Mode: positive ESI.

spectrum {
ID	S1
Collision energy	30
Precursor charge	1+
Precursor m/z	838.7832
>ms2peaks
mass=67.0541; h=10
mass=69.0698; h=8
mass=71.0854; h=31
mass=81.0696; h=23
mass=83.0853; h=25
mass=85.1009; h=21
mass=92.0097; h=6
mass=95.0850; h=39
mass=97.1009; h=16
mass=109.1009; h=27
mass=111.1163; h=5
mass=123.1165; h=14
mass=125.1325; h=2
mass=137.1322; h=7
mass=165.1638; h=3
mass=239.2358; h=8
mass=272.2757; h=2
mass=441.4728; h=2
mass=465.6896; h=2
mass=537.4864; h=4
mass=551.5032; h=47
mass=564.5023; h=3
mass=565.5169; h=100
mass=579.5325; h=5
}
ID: Level 3: TG 49:0 | C52H100O6 | [M+NH4]+. Retention time: 1581 s.
Peaks: m/z 67.0541 C5H7+; m/z 69.0698 C5H9+; m/z 71.0854 C5H11+; m/z 81.0696 C6H9+; m/z 83.0853 C6H11+; m/z 85.1009 C6H13+; m/z 95.0850 C7H11+; m/z 97.1009 C7H13+; m/z 109.1009 C8H13+; m/z 111.1163 C8H15+; m/z 123.1165 C9H15+; m/z 137.1322 C10H17+; m/z 239.2358 C16H31O+; m/z 551.5032 C35H67O4+; m/z 565.5169 C36H69O4+; m/z 579.5325 C37H71O4+

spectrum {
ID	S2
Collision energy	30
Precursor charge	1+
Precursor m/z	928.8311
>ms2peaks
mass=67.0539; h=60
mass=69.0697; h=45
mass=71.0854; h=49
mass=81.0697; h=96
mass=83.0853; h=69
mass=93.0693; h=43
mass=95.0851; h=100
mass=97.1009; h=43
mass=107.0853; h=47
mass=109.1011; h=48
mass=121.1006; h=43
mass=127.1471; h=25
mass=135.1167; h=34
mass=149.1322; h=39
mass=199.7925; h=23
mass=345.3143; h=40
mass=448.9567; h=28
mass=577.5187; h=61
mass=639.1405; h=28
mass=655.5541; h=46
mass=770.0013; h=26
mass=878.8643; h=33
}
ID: Ion formula probably C59H110NO6+. Retention time: 1581 s.
Peaks: m/z 67.0539 C5H7+; m/z 69.0697 C5H9+; m/z 71.0854 C5H11+; m/z 81.0697 C6H9+; m/z 83.0853 C6H11+; m/z 93.0693 C7H9+; m/z 95.0851 C7H11+; m/z 97.1009 C7H13+; m/z 107.0853 C8H11+; m/z 109.1011 C8H13+; m/z 121.1006 C9H13+; m/z 127.1471 C9H19+; m/z 135.1167 C10H15+; m/z 149.1322 C11H17+; m/z 345.3143 C24H41O+; m/z 577.5187 C37H69O4+

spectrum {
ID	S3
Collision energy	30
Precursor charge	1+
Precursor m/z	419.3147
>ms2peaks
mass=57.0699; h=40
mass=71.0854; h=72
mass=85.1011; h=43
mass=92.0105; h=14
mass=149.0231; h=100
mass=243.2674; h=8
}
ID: The ion is C26H43O4+. Retention time: 1582 s.
Peaks: m/z 57.0699 C4H9+; m/z 71.0854 C5H11+; m/z 85.1011 C6H13+; m/z 149.0231 C8H5O3+; m/z 243.2674 C16H35O+ (C10H8O3 lost)

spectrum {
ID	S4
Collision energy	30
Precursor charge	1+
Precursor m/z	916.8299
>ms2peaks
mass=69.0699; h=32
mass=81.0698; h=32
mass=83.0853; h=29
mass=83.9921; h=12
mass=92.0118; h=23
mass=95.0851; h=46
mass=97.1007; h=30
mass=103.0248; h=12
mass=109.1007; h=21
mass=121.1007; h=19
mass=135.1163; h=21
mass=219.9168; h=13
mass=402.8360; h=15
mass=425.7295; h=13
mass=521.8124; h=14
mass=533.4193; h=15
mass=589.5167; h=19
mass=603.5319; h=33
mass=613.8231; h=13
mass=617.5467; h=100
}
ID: Ion C58H110NO6+, likely [M+NH4]+ of C58H106O6; structure open. Retention time: 1582 s.
Peaks: m/z 69.0699 C5H9+; m/z 81.0698 C6H9+; m/z 83.0853 C6H11+; m/z 95.0851 C7H11+; m/z 97.1007 C7H13+; m/z 109.1007 C8H13+; m/z 121.1007 C9H13+; m/z 135.1163 C10H15+; m/z 533.4193 C33H57O5+; m/z 589.5167 C38H69O4+; m/z 603.5319 C39H71O4+; m/z 617.5467 C40H73O4+

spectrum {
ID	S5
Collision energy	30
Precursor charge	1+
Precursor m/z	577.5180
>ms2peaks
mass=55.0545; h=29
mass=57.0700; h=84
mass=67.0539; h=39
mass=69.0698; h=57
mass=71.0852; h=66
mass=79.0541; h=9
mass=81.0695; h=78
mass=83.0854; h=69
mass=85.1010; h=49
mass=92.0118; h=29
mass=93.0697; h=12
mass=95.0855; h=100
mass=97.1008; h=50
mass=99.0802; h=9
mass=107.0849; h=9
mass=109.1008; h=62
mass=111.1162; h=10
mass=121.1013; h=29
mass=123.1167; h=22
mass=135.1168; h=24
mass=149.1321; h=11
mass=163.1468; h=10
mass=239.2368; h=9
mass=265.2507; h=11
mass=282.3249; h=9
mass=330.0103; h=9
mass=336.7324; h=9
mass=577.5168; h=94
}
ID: The ion is C37H69O4+. Retention time: 1582 s.
Peaks: m/z 55.0545 C4H7+; m/z 57.0700 C4H9+; m/z 67.0539 C5H7+; m/z 69.0698 C5H9+; m/z 71.0852 C5H11+; m/z 79.0541 C6H7+; m/z 81.0695 C6H9+; m/z 83.0854 C6H11+; m/z 85.1010 C6H13+; m/z 93.0697 C7H9+; m/z 95.0855 C7H11+; m/z 97.1008 C7H13+; m/z 99.0802 C6H11O+; m/z 107.0849 C8H11+; m/z 109.1008 C8H13+; m/z 111.1162 C8H15+; m/z 121.1013 C9H13+; m/z 123.1167 C9H15+; m/z 135.1168 C10H15+; m/z 149.1321 C11H17+; m/z 163.1468 C12H19+; m/z 239.2368 C16H31O+; m/z 577.5168 C37H69O4+ (precursor)

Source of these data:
Source: Mus musculus
Mass spectrometer: Thermo Q Exactive Orbitrap
Material: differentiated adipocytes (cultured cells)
Time: 96 h
Strain: 3T3-L1
Genotype: wild type
Dose: 100 uM
Treatment: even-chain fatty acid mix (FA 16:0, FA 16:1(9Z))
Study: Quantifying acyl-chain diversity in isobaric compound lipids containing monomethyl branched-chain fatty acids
